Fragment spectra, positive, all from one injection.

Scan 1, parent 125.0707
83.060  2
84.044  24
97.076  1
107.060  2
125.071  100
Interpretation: The ion is C6H9N2O+. Estimated probability 1.00. RT 7.2 min.
Assigned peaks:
  83.060 C4H7N2+ loss of C2H2O
  84.044 C4H6NO+ loss of C2H3N
  97.076 C5H9N2+ loss of CO
  107.060 C6H7N2+ loss of H2O
  125.071 C6H9N2O+ (precursor)

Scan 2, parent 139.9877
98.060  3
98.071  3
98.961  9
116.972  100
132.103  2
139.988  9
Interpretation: No confident match or formula. RT 7.3 min.

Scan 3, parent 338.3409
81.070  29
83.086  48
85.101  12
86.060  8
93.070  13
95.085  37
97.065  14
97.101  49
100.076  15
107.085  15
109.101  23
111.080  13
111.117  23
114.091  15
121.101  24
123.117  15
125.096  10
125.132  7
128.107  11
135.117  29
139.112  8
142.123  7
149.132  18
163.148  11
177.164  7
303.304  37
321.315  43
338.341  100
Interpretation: Ion C22H44NO+, likely [M+H]+ of C22H43NO; structure open. Class: Fatty Acyls. Estimated probability 0.97. RT 7.3 min.
Assigned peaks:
  81.070 C6H9+
  83.086 C6H11+
  85.101 C6H13+
  86.060 C4H8NO+
  93.070 C7H9+
  95.085 C7H11+
  97.065 C6H9O+
  97.101 C7H13+
  100.076 C5H10NO+
  107.085 C8H11+
  109.101 C8H13+
  111.080 C7H11O+
  111.117 C8H15+
  114.091 C6H12NO+
  121.101 C9H13+
  123.117 C9H15+
  125.096 C8H13O+
  125.132 C9H17+
  128.107 C7H14NO+
  135.117 C10H15+
  139.112 C9H15O+
  142.123 C8H16NO+
  149.132 C11H17+
  163.148 C12H19+
  177.164 C13H21+
  303.304 C22H39+ loss of H2O + NH3
  321.315 C22H41O+ loss of NH3
  338.341 C22H44NO+ (precursor)

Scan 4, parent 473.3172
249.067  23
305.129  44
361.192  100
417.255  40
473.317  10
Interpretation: Ion C29H46O3P+, likely [M+H]+ of C29H45O3P; structure open. Estimated probability 0.92. RT 7.3 min.
Structure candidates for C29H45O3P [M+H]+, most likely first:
  0.25 CC(C)(C)c1ccc(OP(C)(=O)Oc2ccc(C(C)(C)C)cc2C(C)(C)C)c(C(C)(C)C)c1
  0.14 bis(2,4-ditert-butylphenyl) methyl phosphite, COP(Oc1ccc(C(C)(C)C)cc1C(C)(C)C)Oc1ccc(C(C)(C)C)cc1C(C)(C)C
  0.11 Cc1cc(C(C)(C)C)c(OP(O)Oc2ccc(C(C)(C)C)cc2C(C)(C)C)c(C(C)(C)C)c1
  0.50 none of these
Assigned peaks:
  249.067 C13H14O3P+
  305.129 C17H22O3P+
  361.192 C21H30O3P+
  417.255 C25H38O3P+ loss of C4H8
  473.317 C29H46O3P+ (precursor)

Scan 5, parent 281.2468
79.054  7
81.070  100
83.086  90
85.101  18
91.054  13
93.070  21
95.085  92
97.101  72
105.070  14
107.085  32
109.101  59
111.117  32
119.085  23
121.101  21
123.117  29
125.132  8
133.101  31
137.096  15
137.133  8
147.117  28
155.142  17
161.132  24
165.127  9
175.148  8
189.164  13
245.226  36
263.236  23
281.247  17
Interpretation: The ion is C18H33O2+. Class: Fatty Acyls. Estimated probability 1.00. RT 7.4 min.
Assigned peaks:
  79.054 C6H7+
  81.070 C6H9+
  83.086 C6H11+
  85.101 C6H13+
  91.054 C7H7+
  93.070 C7H9+
  95.085 C7H11+
  97.101 C7H13+
  105.070 C8H9+
  107.085 C8H11+
  109.101 C8H13+
  111.117 C8H15+
  119.085 C9H11+
  121.101 C9H13+
  123.117 C9H15+
  125.132 C9H17+
  133.101 C10H13+
  137.096 C9H13O+
  137.133 C10H17+
  147.117 C11H15+
  155.142 C10H19O+
  165.127 C11H17O+
  245.226 C18H29+ loss of 2 H2O
  263.236 C18H31O+ loss of H2O
  281.247 C18H33O2+ (precursor)

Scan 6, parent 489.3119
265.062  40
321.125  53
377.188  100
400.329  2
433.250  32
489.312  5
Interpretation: Ion C29H46O4P+, likely [M+H]+ of C29H45O4P; structure open. Class: Organic phosphoric acids and derivatives. Estimated probability 0.95. RT 7.4 min.
Structure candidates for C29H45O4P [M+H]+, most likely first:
  0.30 bis(2,4-ditert-butylphenyl) methyl phosphate, COP(=O)(Oc1ccc(C(C)(C)C)cc1C(C)(C)C)Oc1ccc(C(C)(C)C)cc1C(C)(C)C
  0.08 Cc1cc(C(C)(C)C)c(OP(=O)(O)Oc2ccc(C(C)(C)C)cc2C(C)(C)C)c(C(C)(C)C)c1 (in silico)
  0.62 none of these
Assigned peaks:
  265.062 C13H14O4P+
  321.125 C17H22O4P+
  377.188 C21H30O4P+
  433.250 C25H38O4P+ loss of C4H8
  489.312 C29H46O4P+ (precursor)

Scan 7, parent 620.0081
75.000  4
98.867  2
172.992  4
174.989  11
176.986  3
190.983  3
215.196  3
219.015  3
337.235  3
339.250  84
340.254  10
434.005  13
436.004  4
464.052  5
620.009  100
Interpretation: Not annotated. RT 7.5 min.

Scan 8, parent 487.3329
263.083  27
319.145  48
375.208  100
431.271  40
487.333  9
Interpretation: Ion C30H48O3P+, likely [M+H]+ of C30H47O3P; structure open. Class: Benzene and substituted derivatives. Estimated probability 0.98. RT 7.5 min.
Structure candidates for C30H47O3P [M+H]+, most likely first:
  0.08 CCP(=O)(Oc1ccc(C(C)(C)C)cc1C(C)(C)C)Oc1ccc(C(C)(C)C)cc1C(C)(C)C (in silico)
  0.06 bis(2,4-ditert-butyl-6-methylphenyl) hydrogen phosphite, Cc1cc(C(C)(C)C)cc(C(C)(C)C)c1OP(O)Oc1c(C)cc(C(C)(C)C)cc1C(C)(C)C
  0.04 bis(2,4-ditert-butylphenyl) ethyl phosphite, CCOP(Oc1ccc(C(C)(C)C)cc1C(C)(C)C)Oc1ccc(C(C)(C)C)cc1C(C)(C)C
  0.04 bis(2,6-ditert-butyl-4-methylphenyl) hydrogen phosphite, Cc1cc(C(C)(C)C)c(OP(O)Oc2c(C(C)(C)C)cc(C)cc2C(C)(C)C)c(C(C)(C)C)c1
  0.78 none of these
Assigned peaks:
  263.083 C14H16O3P+
  319.145 C18H24O3P+
  375.208 C22H32O3P+
  431.271 C26H40O3P+ loss of C4H8
  487.333 C30H48O3P+ (precursor)

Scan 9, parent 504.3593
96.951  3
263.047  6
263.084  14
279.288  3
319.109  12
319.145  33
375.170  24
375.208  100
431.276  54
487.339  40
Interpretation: The ion is C30H51NO3P+. Another ion of the same compound would help confirm this. Estimated probability 0.93. RT 7.5 min.
Assigned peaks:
  263.084 C14H16O3P+
  319.145 C18H24O3P+
  375.208 C22H32O3P+

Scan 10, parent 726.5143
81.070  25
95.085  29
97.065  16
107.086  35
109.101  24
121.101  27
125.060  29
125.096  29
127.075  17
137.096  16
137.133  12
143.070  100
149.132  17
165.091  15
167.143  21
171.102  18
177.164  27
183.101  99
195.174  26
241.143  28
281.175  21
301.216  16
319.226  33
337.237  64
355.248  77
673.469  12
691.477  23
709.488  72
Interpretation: The ion is C40H72NO10+. Estimated probability 0.98. RT 7.5 min.
Assigned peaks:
  81.070 C6H9+
  95.085 C7H11+
  97.065 C6H9O+
  107.086 C8H11+
  109.101 C8H13+
  121.101 C9H13+
  125.060 C7H9O2+
  125.096 C8H13O+
  127.075 C7H11O2+
  137.096 C9H13O+
  137.133 C10H17+
  143.070 C7H11O3+
  149.132 C11H17+
  165.091 C10H13O2+
  167.143 C11H19O+
  171.102 C9H15O3+
  177.164 C13H21+
  183.101 C10H15O3+
  195.174 C13H23O+
  241.143 C13H21O4+
  281.175 C16H25O4+
  301.216 C20H29O2+
  319.226 C20H31O3+
  337.237 C20H33O4+
  355.248 C20H35O5+
  673.469 C40H65O8+ loss of 2 H2O + NH3
  691.477 C40H67O9+ loss of H2O + NH3
  709.488 C40H69O10+ loss of NH3

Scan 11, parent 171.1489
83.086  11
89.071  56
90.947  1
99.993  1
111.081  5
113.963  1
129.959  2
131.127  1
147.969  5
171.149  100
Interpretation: Ion C9H19N2O+, likely [M+H]+ of C9H18N2O; structure open. Estimated probability 0.92. RT 7.6 min.
Assigned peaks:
  83.086 C6H11+ loss of C3H8N2O
  89.071 C3H9N2O+ loss of C6H10
  111.081 C7H11O+ loss of C2H8N2
  171.149 C9H19N2O+ (precursor)

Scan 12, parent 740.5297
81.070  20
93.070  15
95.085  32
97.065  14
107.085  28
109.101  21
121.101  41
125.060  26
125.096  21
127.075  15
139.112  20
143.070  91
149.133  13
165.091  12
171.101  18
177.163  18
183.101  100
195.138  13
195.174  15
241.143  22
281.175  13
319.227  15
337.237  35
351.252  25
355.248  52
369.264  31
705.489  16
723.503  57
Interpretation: Ion C41H74NO10+, likely [M+NH4]+ of C41H70O10; structure open. Estimated probability 0.99. RT 7.7 min.
Assigned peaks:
  81.070 C6H9+
  93.070 C7H9+
  95.085 C7H11+
  97.065 C6H9O+
  107.085 C8H11+
  109.101 C8H13+
  121.101 C9H13+
  125.060 C7H9O2+
  125.096 C8H13O+
  127.075 C7H11O2+
  139.112 C9H15O+
  143.070 C7H11O3+
  149.133 C11H17+
  165.091 C10H13O2+
  171.101 C9H15O3+
  177.163 C13H21+
  183.101 C10H15O3+
  195.138 C12H19O2+
  195.174 C13H23O+
  241.143 C13H21O4+
  281.175 C16H25O4+
  319.227 C20H31O3+
  337.237 C20H33O4+
  351.252 C21H35O4+
  355.248 C20H35O5+
  369.264 C21H37O5+
  723.503 C41H71O10+ loss of NH3

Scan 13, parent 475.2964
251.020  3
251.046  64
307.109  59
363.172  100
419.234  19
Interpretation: Ion C28H44O4P+, likely [M+H]+ of C28H43O4P; structure open. Class: Organic phosphoric acids and derivatives. Estimated probability 0.99. RT 7.7 min.
Structure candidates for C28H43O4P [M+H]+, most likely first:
  0.36 bis(2,4-ditert-butylphenyl) hydrogen phosphate, CC(C)(C)c1ccc(OP(=O)(O)Oc2ccc(C(C)(C)C)cc2C(C)(C)C)c(C(C)(C)C)c1
  0.64 none of these
Assigned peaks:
  251.046 C12H12O4P+
  307.109 C16H20O4P+
  363.172 C20H28O4P+
  419.234 C24H36O4P+ loss of C4H8

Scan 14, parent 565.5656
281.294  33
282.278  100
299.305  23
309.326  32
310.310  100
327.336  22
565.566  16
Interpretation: The ion is C36H73N2O2+. Class: Fatty Acyls. Estimated probability 1.00. RT 8.0 min.
Assigned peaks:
  281.294 C18H37N2+
  282.278 C18H36NO+
  299.305 C18H39N2O+
  309.326 C20H41N2+
  310.310 C20H40NO+
  327.336 C20H43N2O+
  565.566 C36H73N2O2+ (precursor)

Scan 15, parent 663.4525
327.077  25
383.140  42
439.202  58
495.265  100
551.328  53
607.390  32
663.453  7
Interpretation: Putatively Tris(2,4-di-tert-butylphenyl)phosphate (C42H63O4P, [M+H]+): CC(C)(C)c1ccc(OP(=O)(Oc2ccc(C(C)(C)C)cc2C(C)(C)C)Oc2ccc(C(C)(C)C)cc2C(C)(C)C)c(C(C)(C)C)c1. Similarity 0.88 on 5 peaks. RT 8.6 min.
Assigned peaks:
  383.140 C22H24O4P+
  439.202 C26H32O4P+
  495.265 C30H40O4P+
  551.328 C34H48O4P+
  607.390 C38H56O4P+ loss of C4H8
  663.453 C42H64O4P+ (precursor)

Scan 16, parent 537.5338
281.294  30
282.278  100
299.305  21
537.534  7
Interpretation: The ion is C34H69N2O2+. Estimated probability 1.00. RT 9.3 min.
Assigned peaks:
  281.294 C18H37N2+
  282.278 C18H36NO+
  299.305 C18H39N2O+
  537.534 C34H69N2O2+ (precursor)

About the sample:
Source: Homo sapiens
MS platform: Q Exactive
Clinical group: no disease reported
Extract: methanol-water (1:1)
Material: tooth powder
Method: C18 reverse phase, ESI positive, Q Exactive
Data set: phase2 1000 teeth
Accession: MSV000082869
